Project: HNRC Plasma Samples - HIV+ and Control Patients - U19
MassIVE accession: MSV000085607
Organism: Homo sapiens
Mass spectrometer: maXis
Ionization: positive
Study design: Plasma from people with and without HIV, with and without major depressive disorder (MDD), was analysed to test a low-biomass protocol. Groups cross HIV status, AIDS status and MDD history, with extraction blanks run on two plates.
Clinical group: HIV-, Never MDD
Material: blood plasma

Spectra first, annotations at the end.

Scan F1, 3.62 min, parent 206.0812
LOW, up to 15%	115.0540 [C9H7+ (loss of C2H5NO3)] 144.0815 [C10H10N+ (loss of CH2O3)] 132.0807 [C9H10N+ from *Cc1c[nH]c2ccccc12] 142.0660 [C10H8N+ (loss of CH2O2 + H2O)] 131.0714 146.0599 [C9H8NO+ (loss of C2H4O2)] 143.0723 160.0759 [C10H10NO+ (loss of CH2O2)] 91.0543 [C7H7+] 147.0636 112.9917 133.0852
MID, 15 to 50%	170.0603 [C11H8NO+ (loss of 2 H2O)]
HIGH, over 50%	130.0652 [C9H8N+ indolylmethyl (quinolinium)] 118.0650 [C8H8N+ from *c1c[nH]c2ccccc12]
Scan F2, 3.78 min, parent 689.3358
LOW, up to 15%	689.3419 [precursor] 132.1010 372.1734 86.0961 [C5H12N+]
MID, 15 to 50%	241.0812 [C10H13N2O5+] 300.1561 [C13H22N3O5+] 243.1328 [C9H17N5O3+•] 429.1970 231.0973 [C9H15N2O5+] 558.2410 [C23H36N5O11+] 102.0556 [C4H8NO2+] 388.1301 [C10H22N5O11+] 411.1860 370.1275 540.2272 [C20H36N4O13+•]
HIGH, over 50%	171.1127 [C8H15N2O2+] 143.1171 [C7H15N2O+] 259.0924 [C10H15N2O6+]
Scan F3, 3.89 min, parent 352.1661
LOW, up to 15%	189.0747 205.0965 [C11H13N2O2+ from *NC(Cc1c[nH]c2ccccc12)C(=O)O] 103.0543 [C8H7+] 121.0849 144.0796 159.0894
MID, 15 to 50%	146.0587
HIGH, over 50%	120.0807 [C8H10N+ phenylalanine immonium] 188.0710 [C11H10NO2+ from *C(Cc1c[nH]c2ccccc12)C(=O)O]
Scan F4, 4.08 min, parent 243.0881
LOW, up to 15%	173.0904 103.0563 130.0655 [C9H8N+] 197.0804 171.0712 157.0671 91.0557 201.0859 131.0672
MID, 15 to 50%	216.0763 [C11H10N3O2+ (loss of HCN)] 170.0716 [C10H8N3+ (loss of C2H3NO2)] 199.0690 145.0762 [C9H9N2+ (loss of C3H2N2O2)] 200.0835
HIGH, over 50%	172.0872 [C10H10N3+ (loss of C2HNO2)] 198.0667 [C11H8N3O+ (loss of CH3NO)] 243.0885 [precursor]
Scan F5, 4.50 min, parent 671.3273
LOW, up to 15%	563.2733 [C34H33F2N6+]
MID, 15 to 50%	110.0710 [C5H8N3+] 225.1238 [C11H17N2O3+] 155.0819 127.0863 [C6H11N2O+] 264.1416 143.1182 [C7H15N2O+] 86.0977 70.0662 367.1636 464.2167 310.1387 [C17H20F2O3+•] 367.2377 492.2305 213.0854 382.1872 [C20H24N5O3+] 252.1310 [C13H16F2N3+]
HIGH, over 50%	263.1393
Scan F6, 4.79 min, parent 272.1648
LOW, up to 15%	152.0619 [C12H8+•] 168.0894 166.0764 153.0652
MID, 15 to 50%	165.0711
HIGH, over 50%	167.0856 [C13H11+ from *C(c1ccccc1)c1ccccc1]
Scan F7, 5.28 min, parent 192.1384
LOW, up to 15%	109.0661 192.1393 [precursor] 147.0801 [C10H11O+ (loss of C2H7N)] 133.1023
MID, 15 to 50%	91.0537 [C7H7+] 135.0441 107.0486 [C7H7O+ (loss of C5H11N)]
HIGH, over 50%	119.0497 [C8H7O+ (loss of C4H11N)]
Scan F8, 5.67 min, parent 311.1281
LOW, up to 15%	105.0697 [C8H9+] 107.0492 [C7H7O+] 163.0389 [C9H7O3+] 176.0427 121.0284 [C7H5O2+] 215.0696 [C13H11O3+ (loss of C6H8O)] 252.0732 91.0543 [C7H7+] 191.0332 [C10H7O4+] 293.1176 [C19H17O3+ (loss of H2O)] 183.0809 [C13H11O+] 173.0234 131.0852 [C10H11+] 223.0759 [C15H11O2+ (loss of C4H8O2)]
MID, 15 to 50%	189.0545 [C11H9O3+]
HIGH, over 50%	175.0391 [C10H7O3+] 251.0704 [C16H11O3+ (loss of C3H8O)]
Scan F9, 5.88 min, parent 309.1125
LOW, up to 15%	191.0341 [C10H7O4+] 183.0805 [C13H11O+] 121.0286 [C7H5O2+] 173.0233 147.0802 [C10H11O+] 223.0753 [C15H11O2+ (loss of C4H6O2)] 155.0857 [C12H11+] 164.0421
MID, 15 to 50%	252.0735
HIGH, over 50%	251.0704 [C16H11O3+ (loss of C3H6O)] 163.0389 [C9H7O3+]
Scan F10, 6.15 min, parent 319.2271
MID, 15 to 50%	105.0700 [C8H9+] 119.0853 [C9H11+] 129.0701 [C10H9+] 143.0856 [C11H11+] 107.0850 [C8H11+] 189.1618 301.2155 [C20H29O2+ (loss of H2O)] 133.1017 [C10H13+] 205.1217 [C13H17O2+] 79.0548 [C6H7+] 91.0531 157.1018 [C12H13+] 169.1009 [C13H13+] 187.1115 [C13H15O+]
HIGH, over 50%	145.1013 [C11H13+] 93.0701 [C7H9+] 131.0862 [C10H11+] 117.0689
Scan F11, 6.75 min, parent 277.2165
LOW, up to 15%	133.1024 109.1008 [C8H13+] 147.1156 67.0570 119.0848 [C9H11+] 159.1136 94.0745 95.0850 [C7H11+] 136.1209
MID, 15 to 50%	107.0859 [C8H11+] 135.1163 [C10H15+] 79.0539 [C6H7+] 91.0551 [C7H7+] 121.1014 [C9H13+] 105.0698 [C8H9+] 81.0704 [C6H9+] 149.1318 [C11H17+]
HIGH, over 50%	93.0697 [C7H9+]
Scan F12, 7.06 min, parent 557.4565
LOW, up to 15%	521.4353 [C36H57O2+ (loss of 2 H2O)] 539.4453 [C36H59O3+ (loss of H2O)] 161.1327 [C12H17+] 175.1488 [C13H19+] 119.0854 [C9H11+] 187.1483 [C14H19+] 317.2473 [C21H33O2+] 540.4478 95.0859 [C7H11+] 522.4371 147.1165 [C11H15+] 303.2306 173.1318 [C13H17+] 279.2316 [C18H31O2+] 231.2111 [C17H27+] 133.1009 [C10H13+] 331.2641 [C22H35O2+]
HIGH, over 50%	557.4563 [precursor]
Scan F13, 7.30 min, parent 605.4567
LOW, up to 15%	119.0858 [C9H11+] 145.1012 [C11H13+] 157.1017 [C12H13+] 133.1010 [C10H13+] 477.3732 [C33H49O2+] 121.1014 [C9H13+] 95.0853 [C7H11+] 227.1788 [C17H23+] 277.2147 183.1184 155.0854 [C12H11+] 241.1946 [C18H25+]
MID, 15 to 50%	303.2309 [C20H31O2+] 131.0863 [C10H11+] 169.1021 [C13H13+] 161.1311 105.0695 [C8H9+]
HIGH, over 50%	605.4557 [precursor]
Scan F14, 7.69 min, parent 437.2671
LOW, up to 15%	247.2409 121.1035 95.0860 [C7H11+] 265.2581 173.0199 341.2935 97.0998 156.0112 397.1651 117.0696 [C9H9+] 93.0704 [C7H9+]
MID, 15 to 50%	98.9834 [H4O4P+] 283.2630 [C18H35O2+] 340.3182 135.1171 [C10H15+] 340.2963
HIGH, over 50%	339.2893 [C21H39O3+ (loss of H3PO4)] 155.0109 [C3H8O5P+]
Scan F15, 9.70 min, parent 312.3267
LOW, up to 15%	102.0914 [C5H12NO+] 135.1155 116.1074 [C6H14NO+] 163.1500 88.0767 [C4H10NO+] 83.0861 [C6H11+] 121.1000 97.1029 200.1984 100.0757 [C5H10NO+] 149.1335 [C11H17+] 128.1084 107.0885 310.3054
HIGH, over 50%	312.3264 [precursor]
Scan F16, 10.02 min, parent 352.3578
LOW, up to 15%	285.2962 149.1300 139.0764
MID, 15 to 50%	95.0871
HIGH, over 50%	284.2959 [C18H38NO+ (loss of C5H8)]

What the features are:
F1 (206.0812): Neutral formula C11H11NO3 ([M+H]+); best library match Indolelactic acid, SMILES O=C(O)C(O)Cc1c[nH]c2ccccc12. Belongs to Organoheterocyclic compounds / Indoles and derivatives.
F2 (689.3358): C29H49N6O13+; most likely C29H48N6O13 as [M+H]+. No structure assigned.
F3 (352.1661): Level 2: H-phe-trp-oh | C20H21N3O3 | [M+H]+ | [nH]1cc(CC(NC(=O)C(N)Cc2ccccc2)C(=O)O)c2ccccc12. Compound class: Carboxylic acids and derivatives.
F4 (243.0881): Level 2: lumichrome | C12H10N4O2 | [M+H]+ | Cc1cc2nc3[nH]c(=O)[nH]c(=O)c3nc2cc1C. Belongs to Organoheterocyclic compounds > Pteridines and derivatives.
F5 (671.3273): Formula C36H40F2N8O3 ([M+H]+), rings plus double bonds: 20. No structure assigned.
F6 (272.1648): Neutral formula C17H21NO2 ([M+H]+); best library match Diphenhydramine-N-oxide, SMILES C[N+](C)([O-])CCOC(c1ccccc1)c1ccccc1.
F7 (192.1384): Composition C12H18NO+; not identified further. Class: Benzene and substituted derivatives.
F8 (311.1281): Composition C19H19O4+; not identified further. Class: Coumarins and derivatives.
F9 (309.1125): C19H17O4+; most likely C19H16O4 as [M+H]+. No structure assigned.
F10 (319.2271): Composition C20H31O3+; not identified further.
F11 (277.2165): Composition C18H29O2+; not identified further. Class: Fatty Acyls.
F12 (557.4565): Tentative composition C36H61O4+.
F13 (605.4567): Composition C40H61O4+; not identified further.
F14 (437.2671): C21H42O7P+; most likely C21H41O7P as [M+H]+. No structure assigned. Class: Glycerophospholipids.
F15 (312.3267): C20H42NO+; most likely C20H41NO as [M+H]+. No structure assigned.
Ranked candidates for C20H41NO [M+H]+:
- 13% Icosanamide, CCCCCCCCCCCCCCCCCCCC(N)=O
- 87% none of these
F16 (352.3578): Composition C23H46NO+; not identified further.
Ranked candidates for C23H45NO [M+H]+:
- 11% N-cyclopentyloctadecanamide, CCCCCCCCCCCCCCCCCC(=O)NC1CCCC1
- 89% none of these
